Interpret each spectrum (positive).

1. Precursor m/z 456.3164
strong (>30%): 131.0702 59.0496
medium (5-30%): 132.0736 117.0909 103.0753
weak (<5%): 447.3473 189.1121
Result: Likely formula C21H42O9 ([M+NH4]+, ion C21H46NO9+). RT 3.7 min.
Peak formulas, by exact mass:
  59.0496 = C3H7O+
  103.0753 = C5H11O2+
  117.0909 = C6H13O2+
  131.0702 = C6H11O3+
  189.1121 = C9H17O4+
Structure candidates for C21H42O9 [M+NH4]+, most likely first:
  CC(O)COC(C)COC(C)COC(C)COC(C)COC(C)COC(C)C(=O)O (in silico): 0.15
  CC(O)COC(C)COC(C)COC(C)COC(C)COC(C)COCCC(=O)O: 0.05
  other: 0.80

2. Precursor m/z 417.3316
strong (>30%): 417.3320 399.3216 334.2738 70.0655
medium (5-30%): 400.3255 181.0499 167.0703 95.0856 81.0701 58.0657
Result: Level 4: C22H44N2O5 | [M+H]+. RT 3.6 min.
Peak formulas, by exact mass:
  58.0657 = C3H8N+
  70.0655 = C4H8N+
  81.0701 = C6H9+
  95.0856 = C7H11+
  167.0703 = C9H11O3+
  181.0499 = C9H9O4+
  334.2738 = C21H36NO2+ (loss of CH9NO3)
  399.3216 = C22H43N2O4+ (loss of H2O)
  417.3320 = C22H45N2O5+ precursor

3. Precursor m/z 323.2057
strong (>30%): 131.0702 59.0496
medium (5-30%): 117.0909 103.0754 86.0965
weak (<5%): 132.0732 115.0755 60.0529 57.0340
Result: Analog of PPG (5) (CC(O)COC(C)COC(C)COC(C)COC(C)CO); mass difference +13.9793, +O -H2. Formula C15H30O7, [M+H]+. Probably CH2 oxidized to a carbonyl; the site is not known. The scaffold is a hypothesis. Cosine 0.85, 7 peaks. RT 2.9 min.
Peak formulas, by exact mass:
  57.0340 = C3H5O+
  59.0496 = C3H7O+
  115.0755 = C6H11O2+
  117.0909 = C6H13O2+
  131.0702 = C6H11O3+ (loss of C9H20O4)

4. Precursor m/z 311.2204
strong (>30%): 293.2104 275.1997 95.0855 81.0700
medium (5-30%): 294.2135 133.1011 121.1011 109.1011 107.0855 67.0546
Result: Ion formula C18H31O4+; adduct and structure open. RT 3.6 min.
Peak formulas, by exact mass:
  67.0546 = C5H7+
  81.0700 = C6H9+
  95.0855 = C7H11+
  107.0855 = C8H11+
  109.1011 = C8H13+
  121.1011 = C9H13+ (loss of C9H18O4)
  133.1011 = C10H13+ (loss of C8H18O4)
  275.1997 = C18H27O2+ (loss of 2 H2O)
  293.2104 = C18H29O3+ (loss of H2O)

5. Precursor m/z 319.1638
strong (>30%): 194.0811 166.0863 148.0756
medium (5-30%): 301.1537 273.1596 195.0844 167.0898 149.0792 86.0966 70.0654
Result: Likely formula C17H22N2O4 ([M+H]+, ion C17H23N2O4+). RT 2.9 min.
Peak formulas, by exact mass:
  70.0654 = C4H8N+
  86.0966 = C5H12N+
  148.0756 = C9H10NO+ (loss of C8H13NO3)
  166.0863 = C9H12NO2+ (loss of C8H11NO2)
  194.0811 = C10H12NO3+ (loss of C7H11NO)
  273.1596 = C16H21N2O2+ (loss of CH2O2)
  301.1537 = C17H21N2O3+ (loss of H2O)

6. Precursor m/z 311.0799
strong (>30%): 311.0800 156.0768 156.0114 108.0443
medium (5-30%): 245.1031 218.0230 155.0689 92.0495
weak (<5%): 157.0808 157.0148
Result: Putatively Sulfadimethoxine (C12H14N4O4S, [M+H]+): c1(OC)cc(NS(=O)(=O)c2ccc(N)cc2)nc(OC)n1 The isomer Sulfadoxine (COc1ncnc(NS(=O)(=O)c2ccc(N)cc2)c1OC) fits about as well. RT 3.1 min.
Peak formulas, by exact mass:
  92.0495 = C6H6N+
  108.0443 = C6H6NO+
  156.0114 = C6H6NO2S+ (loss of C6H9N3O2)
  156.0768 = C6H10N3O2+ (loss of C6H5NO2S)
  218.0230 = C6H8N3O4S+ (loss of C6H7N)
  245.1031 = C12H13N4O2+ (loss of H2O2S)
  311.0800 = C12H15N4O4S+ precursor

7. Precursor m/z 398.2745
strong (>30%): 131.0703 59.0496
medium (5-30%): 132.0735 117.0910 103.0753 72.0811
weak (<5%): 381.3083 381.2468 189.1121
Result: Likely formula C18H36O8 ([M+NH4]+, ion C18H40NO8+). RT 3.3 min.
Peak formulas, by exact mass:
  59.0496 = C3H7O+
  103.0753 = C5H11O2+
  117.0910 = C6H13O2+
  131.0703 = C6H11O3+
Structure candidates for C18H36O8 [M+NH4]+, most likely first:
  CC(O)COC(C)COC(C)COC(C)COC(C)COC(C)C(=O)O (in silico): 0.20
  CC(O)COC(C)COC(C)COC(C)C(=O)OC(C)COC(C)CO: 0.03
  other: 0.77

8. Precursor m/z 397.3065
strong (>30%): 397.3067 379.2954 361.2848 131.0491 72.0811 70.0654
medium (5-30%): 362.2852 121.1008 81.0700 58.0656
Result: Likely formula C22H40N2O4 ([M+H]+, ion C22H41N2O4+). RT 3.6 min.
Peak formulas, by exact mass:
  58.0656 = C3H8N+
  70.0654 = C4H8N+
  72.0811 = C4H10N+
  81.0700 = C6H9+
  121.1008 = C9H13+
  131.0491 = C9H7O+
  361.2848 = C22H37N2O2+ (loss of 2 H2O)
  379.2954 = C22H39N2O3+ (loss of H2O)
  397.3067 = C22H41N2O4+ precursor

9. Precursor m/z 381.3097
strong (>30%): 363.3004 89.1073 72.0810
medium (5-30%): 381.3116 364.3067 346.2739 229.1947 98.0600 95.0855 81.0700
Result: Ion formula C22H41N2O3+; adduct and structure open. RT 3.5 min.
Peak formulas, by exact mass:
  72.0810 = C4H10N+
  81.0700 = C6H9+
  89.1073 = C4H13N2+
  95.0855 = C7H11+
  98.0600 = C5H8NO+
  346.2739 = C22H36NO2+ (loss of H2O + NH3)
  363.3004 = C22H39N2O2+ (loss of H2O)
  381.3116 = C22H41N2O3+ precursor

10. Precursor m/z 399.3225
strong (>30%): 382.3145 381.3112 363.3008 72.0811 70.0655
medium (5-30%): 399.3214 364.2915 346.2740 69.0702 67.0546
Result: Likely formula C22H42N2O4 ([M+H]+, ion C22H43N2O4+). RT 3.5 min.
Peak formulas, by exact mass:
  67.0546 = C5H7+
  69.0702 = C5H9+
  70.0655 = C4H8N+
  72.0811 = C4H10N+
  346.2740 = C22H36NO2+ (loss of 2 H2O + NH3)
  363.3008 = C22H39N2O2+ (loss of 2 H2O)
  381.3112 = C22H41N2O3+ (loss of H2O)
  399.3214 = C22H43N2O4+ precursor

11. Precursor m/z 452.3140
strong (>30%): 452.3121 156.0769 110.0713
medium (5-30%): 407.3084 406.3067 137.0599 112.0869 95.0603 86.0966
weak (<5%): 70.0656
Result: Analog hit: FA 18:2 amide of histidine | [M+H]+ | delta +34.0055 | +H2O2. Likely C24H41N3O5, observed as [M+H]+. Treat the relationship as a lead only. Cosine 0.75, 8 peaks. RT 3.4 min.
Peak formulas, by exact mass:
  95.0603 = C5H7N2+
  110.0713 = C5H8N3+
  112.0869 = C5H10N3+
  156.0769 = C6H10N3O2+
  406.3067 = C23H40N3O3+ (loss of CH2O2)
  452.3121 = C24H42N3O5+ precursor

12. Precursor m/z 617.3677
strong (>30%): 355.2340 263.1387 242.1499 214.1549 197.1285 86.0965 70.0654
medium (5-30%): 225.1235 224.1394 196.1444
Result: Likely formula C31H48N6O7 ([M+H]+, ion C31H49N6O7+). RT 3.2 min.
Peak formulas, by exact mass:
  70.0654 = C4H8N+
  86.0965 = C5H12N+
  196.1444 = C10H18N3O+
  197.1285 = C10H17N2O2+
  214.1549 = C10H20N3O2+
  224.1394 = C11H18N3O2+
  225.1235 = C11H17N2O3+
  242.1499 = C11H20N3O3+
  263.1387 = C14H19N2O3+
  355.2340 = C17H31N4O4+

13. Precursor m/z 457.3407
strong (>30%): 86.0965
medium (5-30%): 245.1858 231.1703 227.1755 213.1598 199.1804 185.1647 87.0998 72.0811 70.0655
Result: Ion formula C23H45N4O5+; adduct and structure open. RT 2.8 min.
Peak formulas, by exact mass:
  70.0655 = C4H8N+
  72.0811 = C4H10N+
  86.0965 = C5H12N+
  185.1647 = C10H21N2O+
  199.1804 = C11H23N2O+
  213.1598 = C11H21N2O2+
  227.1755 = C12H23N2O2+
  231.1703 = C11H23N2O3+
  245.1858 = C12H25N2O3+

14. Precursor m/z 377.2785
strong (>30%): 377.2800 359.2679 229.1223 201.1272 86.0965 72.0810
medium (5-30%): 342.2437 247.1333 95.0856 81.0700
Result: Best ion formula, uncertain: C22H37N2O3+. RT 3.5 min.
Peak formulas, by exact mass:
  72.0810 = C4H10N+
  81.0700 = C6H9+
  86.0965 = C5H12N+
  95.0856 = C7H11+
  201.1272 = C14H17O+ (loss of C8H20N2O2)
  247.1333 = C15H19O3+ (loss of C7H18N2)
  342.2437 = C22H32NO2+ (loss of H2O + NH3)
  359.2679 = C22H35N2O2+ (loss of H2O)
  377.2800 = C22H37N2O3+ precursor

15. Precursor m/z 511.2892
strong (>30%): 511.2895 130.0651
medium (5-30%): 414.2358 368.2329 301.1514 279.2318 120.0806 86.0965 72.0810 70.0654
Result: Likely formula C26H40N4O5 ([M+Na]+, ion C26H40N4NaO5+). Likely class: Polypeptides. RT 3.3 min.
Peak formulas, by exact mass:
  70.0654 = C4H8N+
  72.0810 = C4H10N+
  86.0965 = C5H12N+
  130.0651 = C9H8N+
  279.2318 = C18H31O2+
  414.2358 = C21H33N3NaO4+ (loss of C5H7NO)
  511.2895 = C26H40N4NaO5+ precursor

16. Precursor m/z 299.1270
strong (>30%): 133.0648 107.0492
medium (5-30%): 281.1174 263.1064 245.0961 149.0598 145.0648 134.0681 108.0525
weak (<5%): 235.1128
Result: Level 2: Enterolactone | C18H18O4 | [M+H]+ | c1ccc(CC2C(=O)OCC2Cc2cccc(O)c2)cc1O. RT 3.0 min.
Peak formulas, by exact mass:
  107.0492 = C7H7O+ from *Cc1cccc(O)c1
  133.0648 = C9H9O+ (loss of C9H10O3)
  145.0648 = C10H9O+ (loss of C8H10O3)
  149.0598 = C9H9O2+ (loss of C9H10O2)
  235.1128 = C17H15O+ (loss of CH2O2 + H2O)
  245.0961 = C18H13O+ (loss of 3 H2O)
  263.1064 = C18H15O2+ (loss of 2 H2O)
  281.1174 = C18H17O3+ (loss of H2O)

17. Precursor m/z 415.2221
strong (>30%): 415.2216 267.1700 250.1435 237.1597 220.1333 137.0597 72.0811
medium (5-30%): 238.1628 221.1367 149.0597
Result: Likely formula C23H30N2O5 ([M+H]+, ion C23H31N2O5+). RT 2.9 min.
Peak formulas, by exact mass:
  72.0811 = C4H10N+
  137.0597 = C8H9O2+
  149.0597 = C9H9O2+
  220.1333 = C13H18NO2+ (loss of C10H13NO3)
  237.1597 = C13H21N2O2+ (loss of C10H10O3)
  250.1435 = C14H20NO3+ (loss of C9H11NO2)
  267.1700 = C14H23N2O3+ (loss of C9H8O2)
  415.2216 = C23H31N2O5+ precursor
Structure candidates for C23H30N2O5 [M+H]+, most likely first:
  COc1cc(CCC(=O)NCCCCNC(=O)CCc2ccc(O)cc2)ccc1O (in silico): 0.21
  other: 0.79

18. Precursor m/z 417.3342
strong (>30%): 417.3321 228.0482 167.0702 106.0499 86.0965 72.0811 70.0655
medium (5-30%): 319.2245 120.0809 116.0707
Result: Ion formula C22H45N2O5+; adduct and structure open. RT 3.3 min.
Peak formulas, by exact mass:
  70.0655 = C4H8N+
  72.0811 = C4H10N+
  86.0965 = C5H12N+
  106.0499 = C3H8NO3+
  116.0707 = C5H10NO2+
  167.0702 = C9H11O3+
  319.2245 = C15H31N2O5+ (loss of C7H14)
  417.3321 = C22H45N2O5+ precursor

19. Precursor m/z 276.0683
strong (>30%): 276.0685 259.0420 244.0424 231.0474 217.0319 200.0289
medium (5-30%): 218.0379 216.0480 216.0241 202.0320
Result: Ion formula C14H14NO3S+; adduct and structure open. RT 3.6 min.
Peak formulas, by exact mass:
  200.0289 = C12H8OS+•
  202.0320 = C11H8NOS+ (loss of C3H6O2)
  216.0241 = C12H8O2S+•
  216.0480 = C12H10NOS+ (loss of C2H4O2)
  217.0319 = C12H9O2S+ (loss of C2H5NO)
  231.0474 = C13H11O2S+ (loss of CH3NO)
  244.0424 = C13H10NO2S+ (loss of CH4O)
  259.0420 = C14H11O3S+ (loss of NH3)
  276.0685 = C14H14NO3S+ precursor

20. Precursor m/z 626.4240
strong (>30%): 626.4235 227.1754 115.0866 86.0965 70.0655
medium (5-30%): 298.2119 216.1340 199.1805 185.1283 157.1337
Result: Likely formula C30H55N7O7 ([M+H]+, ion C30H56N7O7+). Likely class: Carboxylic acids and derivatives. RT 3.3 min.
Peak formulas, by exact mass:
  70.0655 = C4H8N+
  86.0965 = C5H12N+
  115.0866 = C5H11N2O+
  157.1337 = C8H17N2O+
  185.1283 = C9H17N2O2+
  199.1805 = C11H23N2O+
  216.1340 = C9H18N3O3+
  227.1754 = C12H23N2O2+
  298.2119 = C15H28N3O3+
  626.4235 = C30H56N7O7+ precursor

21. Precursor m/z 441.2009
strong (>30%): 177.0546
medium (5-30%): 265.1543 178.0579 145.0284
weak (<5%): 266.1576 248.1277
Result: C24H28N2O6, seen as [M+H]+. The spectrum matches Diferuloyl putrescine, COc1cc(C=CC(=O)NCCCCNC(=O)C=Cc2ccc(O)c(OC)c2)ccc1O (MSI level 2). RT 3.1 min.
Peak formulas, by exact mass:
  145.0284 = C9H5O2+
  177.0546 = C10H9O3+ feruloyl acylium
  248.1277 = C14H18NO3+ from *CCCCNC(=O)C=Cc1ccc(O)c(OC)c1
  265.1543 = C14H21N2O3+ from *NCCCCNC(=O)C=Cc1ccc(O)c(OC)c1

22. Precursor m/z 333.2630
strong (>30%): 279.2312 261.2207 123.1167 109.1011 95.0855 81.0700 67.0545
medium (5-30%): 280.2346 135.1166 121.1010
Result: Likely formula C18H36O5 ([M+H]+, ion C18H37O5+). RT 3.7 min.
Peak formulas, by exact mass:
  67.0545 = C5H7+
  81.0700 = C6H9+
  95.0855 = C7H11+
  109.1011 = C8H13+
  121.1010 = C9H13+
  123.1167 = C9H15+
  135.1166 = C10H15+ (loss of C8H22O5)
  261.2207 = C18H29O+ (loss of H8O4)
  279.2312 = C18H31O2+ (loss of 3 H2O)
Structure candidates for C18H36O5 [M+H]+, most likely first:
  CCCCCC(O)C(O)CC(O)CCCCCCCCC(=O)O (in silico): 0.05
  9,10,13-trihydroxystearic acid, CCCCCC(O)CCC(O)C(O)CCCCCCCC(=O)O: 0.04
  9,12,13-trihydroxyoctadecanoic acid, CCCCCC(O)C(O)CCC(O)CCCCCCCC(=O)O (in silico): 0.03
  other: 0.88

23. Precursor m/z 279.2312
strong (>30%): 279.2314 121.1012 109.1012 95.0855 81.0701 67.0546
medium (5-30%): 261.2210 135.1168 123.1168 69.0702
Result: Ion formula C18H31O2+; adduct and structure open. Likely class: Fatty Acyls. May be an in-source fragment of scan 22. RT 3.7 min.
Peak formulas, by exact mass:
  67.0546 = C5H7+
  69.0702 = C5H9+
  81.0701 = C6H9+ (loss of C12H22O2)
  95.0855 = C7H11+ (loss of C11H20O2)
  109.1012 = C8H13+ (loss of C10H18O2)
  121.1012 = C9H13+ (loss of C9H18O2)
  123.1168 = C9H15+ (loss of C9H16O2)
  135.1168 = C10H15+ (loss of C8H16O2)
  261.2210 = C18H29O+ (loss of H2O)
  279.2314 = C18H31O2+ precursor

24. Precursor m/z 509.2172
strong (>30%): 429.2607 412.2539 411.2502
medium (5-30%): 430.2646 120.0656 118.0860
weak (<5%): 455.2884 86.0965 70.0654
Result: Ion formula C24H38NaO8S+; adduct and structure open. Likely class: Steroids and steroid derivatives. This ion alone may not settle the call. RT 3.7 min.
Peak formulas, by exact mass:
  411.2502 = C24H36NaO4+ (loss of H2O4S)
  429.2607 = C24H38NaO5+ (loss of SO3)

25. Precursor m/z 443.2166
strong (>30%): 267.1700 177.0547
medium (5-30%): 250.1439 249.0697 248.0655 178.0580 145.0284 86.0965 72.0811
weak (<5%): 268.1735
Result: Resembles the [M+H]+ spectrum of Diferuloyl putrescine (COc1cc(C=CC(=O)NCCCCNC(=O)C=Cc2ccc(O)c(OC)c2)ccc1O, m/z 441.2020); the precursor differs by +H2. That gives C24H30N2O6 ([M+H]+). The formula is firmer than the structure. RT 3.0 min.
Peak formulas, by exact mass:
  145.0284 = C9H5O2+
  177.0547 = C10H9O3+
  250.1439 = C14H20NO3+ (loss of C10H11NO3)
  267.1700 = C14H23N2O3+ (loss of C10H8O3)

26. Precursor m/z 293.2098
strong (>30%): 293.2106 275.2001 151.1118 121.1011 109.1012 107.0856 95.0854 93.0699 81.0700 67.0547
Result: Ion formula C18H29O3+; adduct and structure open. RT 3.6 min.
Peak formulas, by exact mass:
  67.0547 = C5H7+
  81.0700 = C6H9+
  93.0699 = C7H9+
  95.0854 = C7H11+ (loss of C11H18O3)
  107.0856 = C8H11+ (loss of C10H18O3)
  109.1012 = C8H13+ (loss of C10H16O3)
  121.1011 = C9H13+ (loss of C9H16O3)
  151.1118 = C10H15O+ (loss of C8H14O2)
  275.2001 = C18H27O2+ (loss of H2O)
  293.2106 = C18H29O3+ precursor

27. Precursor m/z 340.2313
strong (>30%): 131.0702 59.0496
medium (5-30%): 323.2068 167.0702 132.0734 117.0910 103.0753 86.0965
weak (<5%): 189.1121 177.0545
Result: Likely formula C15H30O7 ([M+NH4]+, ion C15H34NO7+). RT 2.9 min.
Peak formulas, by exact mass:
  59.0496 = C3H7O+
  103.0753 = C5H11O2+
  117.0910 = C6H13O2+
  131.0702 = C6H11O3+
  167.0702 = C9H11O3+ (loss of C6H23NO4)
  323.2068 = C15H31O7+ (loss of NH3)
Structure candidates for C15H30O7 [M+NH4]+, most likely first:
  CC(O)COC(C)COC(C)COC(C)COC(C)C(=O)O (in silico): 0.17
  other: 0.83

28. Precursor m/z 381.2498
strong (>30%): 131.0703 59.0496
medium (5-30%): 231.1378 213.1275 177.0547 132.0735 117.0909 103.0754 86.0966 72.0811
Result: Likely formula C18H36O8 ([M+H]+, ion C18H37O8+). RT 3.3 min.
Peak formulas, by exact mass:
  59.0496 = C3H7O+
  103.0754 = C5H11O2+
  117.0909 = C6H13O2+
  131.0703 = C6H11O3+
  177.0547 = C10H9O3+
Structure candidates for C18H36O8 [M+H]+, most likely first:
  CC(O)COC(C)COC(C)COC(C)COC(C)COC(C)C(=O)O (in silico): 0.18
  CC(O)COC(C)COC(C)COC(C)C(=O)OC(C)COC(C)CO: 0.05
  CC(O)COC(C)COC(C)COC(C)COC(C)COCCC(=O)O: 0.03
  other: 0.74

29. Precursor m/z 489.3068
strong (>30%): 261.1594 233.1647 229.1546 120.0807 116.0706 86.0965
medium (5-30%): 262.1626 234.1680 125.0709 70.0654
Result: Likely formula C26H40N4O5 ([M+H]+, ion C26H41N4O5+). RT 2.9 min.
Peak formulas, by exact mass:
  70.0654 = C4H8N+
  86.0965 = C5H12N+
  116.0706 = C5H10NO2+
  125.0709 = C6H9N2O+
  229.1546 = C11H21N2O3+
  233.1647 = C14H21N2O+
  261.1594 = C15H21N2O2+
Structure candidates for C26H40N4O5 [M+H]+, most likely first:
  CCC(C)C(N)C(=O)NC(Cc1ccccc1)C(=O)NC(C(=O)N1CCCC1C(=O)O)C(C)CC (in silico): 0.09
  CCC(C)C(N)C(=O)NC(Cc1ccccc1)C(=O)NC(CC(C)C)C(=O)N1CCCC1C(=O)O (in silico): 0.03
  CCC(C)C(NC(=O)C(Cc1ccccc1)NC(=O)C(N)CC(C)C)C(=O)N1CCCC1C(=O)O (in silico): 0.03
  other: 0.85

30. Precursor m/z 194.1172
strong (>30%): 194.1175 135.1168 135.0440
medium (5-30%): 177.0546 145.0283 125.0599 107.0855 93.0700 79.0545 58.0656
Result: Ion formula C11H16NO2+; adduct and structure open. RT 3.3 min.
Peak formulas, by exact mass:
  58.0656 = C3H8N+ (loss of C8H8O2)
  79.0545 = C6H7+ (loss of C5H9NO2)
  93.0700 = C7H9+ (loss of C4H7NO2)
  107.0855 = C8H11+ (loss of C3H5NO2)
  125.0599 = C7H9O2+ (loss of C4H7N)
  135.0440 = C8H7O2+ (loss of C3H9N)
  135.1168 = C10H15+ (loss of CHNO2)
  194.1175 = C11H16NO2+ precursor

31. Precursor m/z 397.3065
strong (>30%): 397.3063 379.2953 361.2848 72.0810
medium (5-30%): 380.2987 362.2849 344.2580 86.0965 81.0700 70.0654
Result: Likely formula C22H40N2O4 ([M+H]+, ion C22H41N2O4+). RT 3.0 min.
Peak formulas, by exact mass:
  70.0654 = C4H8N+
  72.0810 = C4H10N+
  81.0700 = C6H9+
  86.0965 = C5H12N+
  344.2580 = C22H34NO2+ (loss of 2 H2O + NH3)
  361.2848 = C22H37N2O2+ (loss of 2 H2O)
  379.2953 = C22H39N2O3+ (loss of H2O)
  397.3063 = C22H41N2O4+ precursor

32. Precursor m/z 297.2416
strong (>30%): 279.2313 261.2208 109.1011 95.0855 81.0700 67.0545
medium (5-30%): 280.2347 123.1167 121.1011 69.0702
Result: Ion formula C18H33O3+; adduct and structure open. RT 3.7 min.
Peak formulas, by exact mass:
  67.0545 = C5H7+
  69.0702 = C5H9+
  81.0700 = C6H9+
  95.0855 = C7H11+
  109.1011 = C8H13+ (loss of C10H20O3)
  121.1011 = C9H13+ (loss of C9H20O3)
  123.1167 = C9H15+ (loss of C9H18O3)
  261.2208 = C18H29O+ (loss of 2 H2O)
  279.2313 = C18H31O2+ (loss of H2O)

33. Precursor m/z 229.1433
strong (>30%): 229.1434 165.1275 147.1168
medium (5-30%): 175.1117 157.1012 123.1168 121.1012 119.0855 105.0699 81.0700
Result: C12H20O4, [M+H]+: FA 12:2;O2 or an isomer (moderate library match). RT 3.4 min.
Peak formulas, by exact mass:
  81.0700 = C6H9+ (loss of C6H12O4)
  105.0699 = C8H9+ (loss of C4H12O4)
  119.0855 = C9H11+ (loss of C3H10O4)
  121.1012 = C9H13+ (loss of C3H8O4)
  123.1168 = C9H15+ (loss of C3H6O4)
  147.1168 = C11H15+ (loss of CH6O4)
  157.1012 = C12H13+ (loss of H8O4)
  165.1275 = C11H17O+ (loss of CH2O2 + H2O)
  175.1117 = C12H15O+ (loss of 3 H2O)
  229.1434 = C12H21O4+ precursor

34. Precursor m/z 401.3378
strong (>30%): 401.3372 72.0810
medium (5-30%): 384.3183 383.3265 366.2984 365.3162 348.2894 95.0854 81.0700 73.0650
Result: Likely formula C22H44N2O4 ([M+H]+, ion C22H45N2O4+). RT 3.7 min.
Peak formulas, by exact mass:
  72.0810 = C4H10N+
  73.0650 = C4H9O+
  81.0700 = C6H9+
  95.0854 = C7H11+
  348.2894 = C22H38NO2+ (loss of 2 H2O + NH3)
  365.3162 = C22H41N2O2+ (loss of 2 H2O)
  366.2984 = C22H40NO3+ (loss of H2O + NH3)
  383.3265 = C22H43N2O3+ (loss of H2O)
  401.3372 = C22H45N2O4+ precursor

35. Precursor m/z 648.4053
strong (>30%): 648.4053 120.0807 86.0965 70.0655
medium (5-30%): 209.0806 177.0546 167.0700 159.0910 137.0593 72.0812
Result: Likely formula C30H55N7O7 ([M+Na]+, ion C30H55N7NaO7+). This ion alone may not settle the call. RT 3.3 min.
Peak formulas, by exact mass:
  70.0655 = C4H8N+
  72.0812 = C4H10N+
  86.0965 = C5H12N+
  137.0593 = C8H9O2+
  159.0910 = C10H11N2+
  167.0700 = C9H11O3+
  177.0546 = C10H9O3+
  648.4053 = C30H55N7NaO7+ precursor

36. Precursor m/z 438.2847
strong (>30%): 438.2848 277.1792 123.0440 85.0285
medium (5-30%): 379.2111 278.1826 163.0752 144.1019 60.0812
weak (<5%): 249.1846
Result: Lipid: CAR 17:4;O2 (C24H39NO6, [M+H]+). RT 3.6 min.
Peak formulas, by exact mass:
  60.0812 = C3H10N+
  85.0285 = C4H5O2+
  123.0440 = C7H7O2+
  144.1019 = C7H14NO2+
  163.0752 = C10H11O2+
  249.1846 = C16H25O2+ (loss of C8H15NO4)
  277.1792 = C17H25O3+ (loss of C7H15NO3)
  379.2111 = C21H31O6+ (loss of C3H9N)
  438.2848 = C24H40NO6+ precursor

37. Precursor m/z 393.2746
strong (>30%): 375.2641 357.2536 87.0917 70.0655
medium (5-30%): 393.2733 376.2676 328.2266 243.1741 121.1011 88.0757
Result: Likely formula C22H36N2O4 ([M+H]+, ion C22H37N2O4+). RT 3.5 min.
Peak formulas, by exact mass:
  70.0655 = C4H8N+
  87.0917 = C4H11N2+
  88.0757 = C4H10NO+
  121.1011 = C9H13+
  243.1741 = C17H23O+ (loss of C5H14N2O3)
  328.2266 = C21H30NO2+ (loss of CH7NO2)
  357.2536 = C22H33N2O2+ (loss of 2 H2O)
  375.2641 = C22H35N2O3+ (loss of H2O)
  393.2733 = C22H37N2O4+ precursor

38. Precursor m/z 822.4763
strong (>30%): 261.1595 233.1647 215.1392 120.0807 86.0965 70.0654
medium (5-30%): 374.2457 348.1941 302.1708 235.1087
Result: Likely formula C43H63N7O9 ([M+H]+, ion C43H64N7O9+). RT 3.6 min.
Peak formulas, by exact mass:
  70.0654 = C4H8N+
  86.0965 = C5H12N+
  215.1392 = C10H19N2O3+
  233.1647 = C14H21N2O+
  235.1087 = C12H15N2O3+
  261.1595 = C15H21N2O2+

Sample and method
Sample origin: Mus musculus
MS platform: Q Exactive
Sample: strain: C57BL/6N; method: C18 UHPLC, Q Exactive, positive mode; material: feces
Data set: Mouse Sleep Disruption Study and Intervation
